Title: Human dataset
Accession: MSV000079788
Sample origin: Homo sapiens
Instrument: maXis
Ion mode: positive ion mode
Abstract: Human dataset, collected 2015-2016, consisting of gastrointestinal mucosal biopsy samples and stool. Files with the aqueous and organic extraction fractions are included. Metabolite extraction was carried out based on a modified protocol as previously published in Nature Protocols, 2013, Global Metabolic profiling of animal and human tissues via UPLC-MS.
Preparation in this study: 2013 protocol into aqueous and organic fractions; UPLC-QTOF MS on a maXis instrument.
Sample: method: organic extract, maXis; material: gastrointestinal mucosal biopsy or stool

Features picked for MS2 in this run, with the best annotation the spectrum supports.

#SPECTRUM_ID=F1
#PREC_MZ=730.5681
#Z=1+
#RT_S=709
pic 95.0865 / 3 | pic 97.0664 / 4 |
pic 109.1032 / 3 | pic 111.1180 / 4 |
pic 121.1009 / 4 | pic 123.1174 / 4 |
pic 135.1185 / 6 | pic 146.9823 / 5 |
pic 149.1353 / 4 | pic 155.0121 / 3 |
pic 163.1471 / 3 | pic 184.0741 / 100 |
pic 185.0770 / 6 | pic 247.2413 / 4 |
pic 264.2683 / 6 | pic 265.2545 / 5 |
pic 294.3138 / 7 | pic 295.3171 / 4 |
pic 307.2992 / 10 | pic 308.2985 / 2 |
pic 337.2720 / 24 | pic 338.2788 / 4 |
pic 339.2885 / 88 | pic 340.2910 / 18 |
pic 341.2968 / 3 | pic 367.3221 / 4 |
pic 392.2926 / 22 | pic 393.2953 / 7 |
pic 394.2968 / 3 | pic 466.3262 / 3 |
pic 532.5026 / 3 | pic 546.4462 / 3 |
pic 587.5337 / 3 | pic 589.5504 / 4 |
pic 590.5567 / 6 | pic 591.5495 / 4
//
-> Ion formula C41H81NO7P+; adduct and structure open. Class: Glycerophospholipids.

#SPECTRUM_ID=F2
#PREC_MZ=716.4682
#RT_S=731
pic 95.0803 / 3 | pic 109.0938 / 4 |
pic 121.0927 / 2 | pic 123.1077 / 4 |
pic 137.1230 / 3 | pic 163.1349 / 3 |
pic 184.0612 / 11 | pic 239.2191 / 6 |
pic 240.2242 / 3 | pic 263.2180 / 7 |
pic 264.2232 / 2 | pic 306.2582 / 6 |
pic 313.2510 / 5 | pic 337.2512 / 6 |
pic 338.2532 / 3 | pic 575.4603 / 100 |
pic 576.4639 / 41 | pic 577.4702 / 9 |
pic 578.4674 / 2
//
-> No annotation.

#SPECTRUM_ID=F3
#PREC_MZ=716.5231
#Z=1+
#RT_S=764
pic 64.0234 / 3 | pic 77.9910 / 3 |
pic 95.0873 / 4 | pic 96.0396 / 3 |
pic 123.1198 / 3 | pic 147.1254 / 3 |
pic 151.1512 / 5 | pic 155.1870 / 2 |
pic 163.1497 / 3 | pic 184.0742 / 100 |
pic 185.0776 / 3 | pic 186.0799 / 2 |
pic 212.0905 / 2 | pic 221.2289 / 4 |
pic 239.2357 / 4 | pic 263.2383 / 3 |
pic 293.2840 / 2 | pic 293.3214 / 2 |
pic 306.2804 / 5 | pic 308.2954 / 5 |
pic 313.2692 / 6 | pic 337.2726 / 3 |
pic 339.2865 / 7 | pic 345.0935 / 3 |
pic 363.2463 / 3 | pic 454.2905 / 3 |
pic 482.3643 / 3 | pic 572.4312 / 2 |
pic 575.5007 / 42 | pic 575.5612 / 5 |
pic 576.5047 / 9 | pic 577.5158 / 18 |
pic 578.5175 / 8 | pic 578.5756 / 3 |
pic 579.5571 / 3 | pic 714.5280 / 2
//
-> Ion formula C39H75NO8P+; adduct and structure open. Class: Glycerophospholipids.

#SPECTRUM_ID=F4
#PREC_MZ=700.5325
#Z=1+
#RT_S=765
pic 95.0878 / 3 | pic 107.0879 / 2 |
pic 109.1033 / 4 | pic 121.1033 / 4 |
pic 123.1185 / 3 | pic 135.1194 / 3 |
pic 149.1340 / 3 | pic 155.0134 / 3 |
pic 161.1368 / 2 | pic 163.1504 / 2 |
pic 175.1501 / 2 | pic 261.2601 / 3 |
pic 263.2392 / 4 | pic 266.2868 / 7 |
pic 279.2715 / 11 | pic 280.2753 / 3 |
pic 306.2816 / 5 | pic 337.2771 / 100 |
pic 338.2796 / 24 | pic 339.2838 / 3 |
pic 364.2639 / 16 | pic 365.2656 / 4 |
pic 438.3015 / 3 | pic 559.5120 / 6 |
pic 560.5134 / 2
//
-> C39H75NO7P+; most likely C39H74NO7P as [M+H]+. No structure assigned. Class: Glycerophospholipids.

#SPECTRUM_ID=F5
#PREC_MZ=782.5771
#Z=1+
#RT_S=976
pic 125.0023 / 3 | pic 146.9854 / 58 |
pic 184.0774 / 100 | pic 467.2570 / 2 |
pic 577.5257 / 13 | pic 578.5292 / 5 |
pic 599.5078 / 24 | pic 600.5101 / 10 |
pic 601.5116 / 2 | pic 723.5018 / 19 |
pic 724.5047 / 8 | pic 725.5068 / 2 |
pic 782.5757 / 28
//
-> Ion formula C42H82NNaO8P+; adduct and structure open. Class: Glycerophospholipids.
